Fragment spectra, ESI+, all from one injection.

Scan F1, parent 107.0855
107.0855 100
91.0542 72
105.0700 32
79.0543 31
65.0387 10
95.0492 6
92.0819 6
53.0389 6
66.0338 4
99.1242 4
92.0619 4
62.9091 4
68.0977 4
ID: Ion formula C8H11+; adduct and structure open. Confidence 1.00. It comes off at 12.3 min.
Peak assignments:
- 53.0389 C4H5+ (C4H6 lost)
- 65.0387 C5H5+ (C3H6 lost)
- 79.0543 C6H7+ (C2H4 lost)
- 91.0542 C7H7+ (CH4 lost)
- 107.0855 C8H11+ precursor

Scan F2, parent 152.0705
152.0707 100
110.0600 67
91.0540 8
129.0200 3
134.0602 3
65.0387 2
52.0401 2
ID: Ion formula C8H10NO2+; adduct and structure open. Confidence 1.00. It comes off at 12.7 min.
Peak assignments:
- 91.0540 C7H7+ (CH3NO2 lost)
- 110.0600 C6H8NO+ (C2H2O lost)
- 134.0602 C8H8NO+ (H2O lost)
- 152.0707 C8H10NO2+ precursor

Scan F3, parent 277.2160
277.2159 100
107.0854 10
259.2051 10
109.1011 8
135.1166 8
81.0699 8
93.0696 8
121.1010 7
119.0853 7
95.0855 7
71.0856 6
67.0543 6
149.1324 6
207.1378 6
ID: [M+H]+ of C18H28O2. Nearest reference: FA 18:4; the fit is partial. Double-bond position and branching are not determined. Belongs to fatty acid. It comes off at 12.6 min.
Peak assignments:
- 81.0699 C6H9+
- 93.0696 C7H9+
- 95.0855 C7H11+
- 107.0854 C8H11+
- 109.1011 C8H13+
- 119.0853 C9H11+
- 121.1010 C9H13+
- 135.1166 C10H15+
- 149.1324 C11H17+
- 207.1378 C13H19O2+ (C5H10 lost)
- 259.2051 C18H27O+ (H2O lost)
- 277.2159 C18H29O2+ precursor

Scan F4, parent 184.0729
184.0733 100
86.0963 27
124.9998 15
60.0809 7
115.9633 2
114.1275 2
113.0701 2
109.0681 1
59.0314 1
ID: Ion formula C5H15NO4P+; adduct and structure open. Possibly formed in the source. Confidence 1.00. It comes off at 12.5 min.
Peak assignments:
- 60.0809 C3H10N+
- 86.0963 C5H12N+ (H3PO4 lost)
- 124.9998 C2H6O4P+ (C3H9N lost)
- 184.0733 C5H15NO4P+ precursor

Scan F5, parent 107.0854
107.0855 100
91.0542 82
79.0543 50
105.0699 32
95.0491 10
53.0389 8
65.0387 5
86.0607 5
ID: Ion formula C8H11+; adduct and structure open. Confidence 1.00. It comes off at 12.1 min.
Peak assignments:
- 53.0389 C4H5+ (C4H6 lost)
- 65.0387 C5H5+ (C3H6 lost)
- 79.0543 C6H7+ (C2H4 lost)
- 91.0542 C7H7+ (CH4 lost)
- 107.0855 C8H11+ precursor

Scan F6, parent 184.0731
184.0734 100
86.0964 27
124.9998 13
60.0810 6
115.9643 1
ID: Phosphocholine, C[N+](C)(C)CCOP(=O)([O-])O; C5H15NO4P, [M]+. No standard was run. Confidence 0.95. It comes off at 12.1 min.
Peak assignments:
- 60.0810 C3H10N+ protonated trimethylamine
- 86.0964 C5H12N+ (H3PO4 lost)
- 124.9998 C2H6O4P+ (C3H9N lost)
- 184.0734 C5H15NO4P+ precursor
Ranked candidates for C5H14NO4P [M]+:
- Phosphocholine, C[N+](C)(C)CCOP(=O)([O-])O (0.95)
- something else (0.05)

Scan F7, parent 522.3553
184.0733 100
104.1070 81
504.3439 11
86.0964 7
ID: Lipid: LPC 18:1 (C26H52NO7P, [M+H]+). It comes off at 12.7 min.
Peak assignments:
- 86.0964 C5H12N+
- 104.1070 C5H14NO+
- 184.0733 C5H15NO4P+
- 504.3439 C26H51NO6P+ (H2O lost)

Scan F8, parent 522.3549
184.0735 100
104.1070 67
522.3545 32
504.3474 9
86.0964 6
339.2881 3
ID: Level 3: LPC 18:1 | C26H52NO7P | [M+H]+. Double-bond position and branching are not determined. It comes off at 12.6 min.
Peak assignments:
- 86.0964 C5H12N+
- 104.1070 C5H14NO+
- 184.0735 C5H15NO4P+
- 522.3545 C26H53NO7P+ precursor

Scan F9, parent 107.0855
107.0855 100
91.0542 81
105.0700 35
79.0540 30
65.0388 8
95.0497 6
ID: Ion formula C8H11+; adduct and structure open. Possibly formed in the source. Confidence 1.00. It comes off at 12.8 min.
Peak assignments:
- 65.0388 C5H5+ (C3H6 lost)
- 79.0540 C6H7+ (C2H4 lost)
- 91.0542 C7H7+ (CH4 lost)
- 107.0855 C8H11+ precursor

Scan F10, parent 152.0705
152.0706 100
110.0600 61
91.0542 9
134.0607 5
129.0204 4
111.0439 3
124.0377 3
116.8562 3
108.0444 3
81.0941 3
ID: Ion formula C8H10NO2+; adduct and structure open. Confidence 1.00. It comes off at 12.3 min.
Peak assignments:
- 91.0542 C7H7+ (CH3NO2 lost)
- 108.0444 C6H6NO+ (C2H4O lost)
- 110.0600 C6H8NO+ (C2H2O lost)
- 111.0439 C6H7O2+ (C2H3N lost)
- 134.0607 C8H8NO+ (H2O lost)
- 152.0706 C8H10NO2+ precursor

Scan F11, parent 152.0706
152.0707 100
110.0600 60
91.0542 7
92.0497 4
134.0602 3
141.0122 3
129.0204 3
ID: Ion formula C8H10NO2+; adduct and structure open. Confidence 1.00. It comes off at 12.0 min.
Peak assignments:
- 91.0542 C7H7+ (CH3NO2 lost)
- 92.0497 C6H6N+ (C2H4O2 lost)
- 110.0600 C6H8NO+ (C2H2O lost)
- 134.0602 C8H8NO+ (H2O lost)
- 152.0707 C8H10NO2+ precursor

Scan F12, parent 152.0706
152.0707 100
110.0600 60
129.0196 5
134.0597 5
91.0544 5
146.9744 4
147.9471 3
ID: Ion formula C8H10NO2+; adduct and structure open. Confidence 1.00. It comes off at 12.4 min.
Peak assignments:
- 91.0544 C7H7+ (CH3NO2 lost)
- 110.0600 C6H8NO+ (C2H2O lost)
- 134.0597 C8H8NO+ (H2O lost)
- 152.0707 C8H10NO2+ precursor

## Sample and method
Sample origin: Homo sapiens
Method: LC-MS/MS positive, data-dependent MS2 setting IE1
Material: serum
Study: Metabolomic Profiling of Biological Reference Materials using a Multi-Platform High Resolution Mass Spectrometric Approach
